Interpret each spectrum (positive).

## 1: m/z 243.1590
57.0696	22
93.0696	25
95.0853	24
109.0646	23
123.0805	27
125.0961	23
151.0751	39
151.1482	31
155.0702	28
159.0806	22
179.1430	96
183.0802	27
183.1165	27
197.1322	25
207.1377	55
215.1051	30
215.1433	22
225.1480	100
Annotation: Peaks explained: 225.1480 C13H21O3+, 179.1430 C12H19O+. Ion formula C13H23O4+; adduct and structure open. Estimated probability 0.94. RT 10.9 min.

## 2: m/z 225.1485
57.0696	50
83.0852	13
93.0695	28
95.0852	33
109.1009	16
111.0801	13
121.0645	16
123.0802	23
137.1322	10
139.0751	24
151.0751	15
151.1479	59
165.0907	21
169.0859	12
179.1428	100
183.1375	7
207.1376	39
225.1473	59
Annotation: Fragment formulas: 207.1376 C13H19O2+, 179.1428 C12H19O+, 151.1479 C11H19+, 57.0696 C4H9+. Ion formula C13H21O3+; adduct and structure open. Estimated probability 1.00. RT 11.0 min.

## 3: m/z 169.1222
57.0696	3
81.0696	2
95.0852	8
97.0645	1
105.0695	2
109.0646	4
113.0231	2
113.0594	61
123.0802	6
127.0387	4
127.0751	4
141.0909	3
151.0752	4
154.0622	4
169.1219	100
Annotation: Main product ions: 113.0594 C6H9O2+, 95.0852 C7H11+. C10H17O2+; most likely C10H16O2 as [M+H]+. No structure assigned. Estimated probability 0.94. RT 11.1 min.

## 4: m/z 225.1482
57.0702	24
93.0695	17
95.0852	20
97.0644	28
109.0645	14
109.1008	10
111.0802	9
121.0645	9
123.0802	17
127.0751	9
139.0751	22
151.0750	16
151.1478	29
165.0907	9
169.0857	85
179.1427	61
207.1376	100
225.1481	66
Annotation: Peaks explained: 207.1376 C13H19O2+, 179.1427 C12H19O+, 169.0857 C9H13O3+, 151.1478 C11H19+. Ion formula C13H21O3+; adduct and structure open. Estimated probability 1.00. RT 11.1 min.

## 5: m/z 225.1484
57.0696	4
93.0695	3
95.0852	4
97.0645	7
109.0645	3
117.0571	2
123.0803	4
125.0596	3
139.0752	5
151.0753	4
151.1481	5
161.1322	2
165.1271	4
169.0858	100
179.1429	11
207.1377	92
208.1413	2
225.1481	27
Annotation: Peaks explained: 207.1377 C13H19O2+, 179.1429 C12H19O+, 169.0858 C9H13O3+, 97.0645 C6H9O+. Ion formula C13H21O3+; adduct and structure open. Estimated probability 1.00. RT 11.1 min.

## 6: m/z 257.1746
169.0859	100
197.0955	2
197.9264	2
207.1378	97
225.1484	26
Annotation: C14H25O4+; most likely C14H24O4 as [M+H]+. No structure assigned. Estimated probability 0.84. RT 11.1 min.

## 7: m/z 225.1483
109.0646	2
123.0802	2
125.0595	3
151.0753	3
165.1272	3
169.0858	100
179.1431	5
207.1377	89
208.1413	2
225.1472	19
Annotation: Ion formula C13H21O3+; adduct and structure open. Estimated probability 1.00. RT 11.3 min.

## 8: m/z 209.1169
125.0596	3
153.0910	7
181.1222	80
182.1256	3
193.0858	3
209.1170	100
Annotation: Fragments: 181.1222 C11H17O2+, 153.0910 C9H13O2+. Ion formula C12H17O3+; adduct and structure open. Estimated probability 0.99. RT 11.3 min.

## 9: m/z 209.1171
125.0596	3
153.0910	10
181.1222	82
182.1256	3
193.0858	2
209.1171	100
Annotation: Fragment formulas: 181.1222 C11H17O2+, 153.0910 C9H13O2+. Ion formula C12H17O3+; adduct and structure open. Estimated probability 0.99. RT 11.3 min.

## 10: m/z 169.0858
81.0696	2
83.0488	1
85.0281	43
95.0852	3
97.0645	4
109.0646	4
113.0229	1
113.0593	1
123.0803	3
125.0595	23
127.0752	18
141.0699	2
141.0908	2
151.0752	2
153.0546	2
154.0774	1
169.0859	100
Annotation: Assigned ions: 127.0752 C7H11O2+, 125.0595 C7H9O2+, 123.0803 C8H11O+, 109.0646 C7H9O+, 97.0645 C6H9O+, 85.0281 C4H5O2+. Ion formula C9H13O3+; adduct and structure open. Estimated probability 1.00. RT 11.4 min.

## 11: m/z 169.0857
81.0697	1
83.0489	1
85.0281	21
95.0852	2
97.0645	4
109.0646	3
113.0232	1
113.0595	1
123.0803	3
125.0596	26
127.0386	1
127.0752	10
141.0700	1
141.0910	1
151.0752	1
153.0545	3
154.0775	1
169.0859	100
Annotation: Assigned ions: 127.0752 C7H11O2+, 125.0596 C7H9O2+, 97.0645 C6H9O+, 85.0281 C4H5O2+. Ion formula C9H13O3+; adduct and structure open. Estimated probability 1.00. RT 11.4 min.

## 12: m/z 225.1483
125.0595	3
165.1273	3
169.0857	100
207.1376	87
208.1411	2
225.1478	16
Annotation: Main product ions: 207.1376 C13H19O2+, 169.0857 C9H13O3+. Ion formula C13H21O3+; adduct and structure open. Estimated probability 1.00. RT 11.4 min.

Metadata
Species: Ostreopsis
Acquired on: LTQ Orbitrap Elite
Extract: PPL solid phase extraction at pH 2
Material: culture supernatant
Project: Non-targted LC-MS/MS of Ostreopsis exometabolome from culture PPL extracts and PLTX standard
Accession: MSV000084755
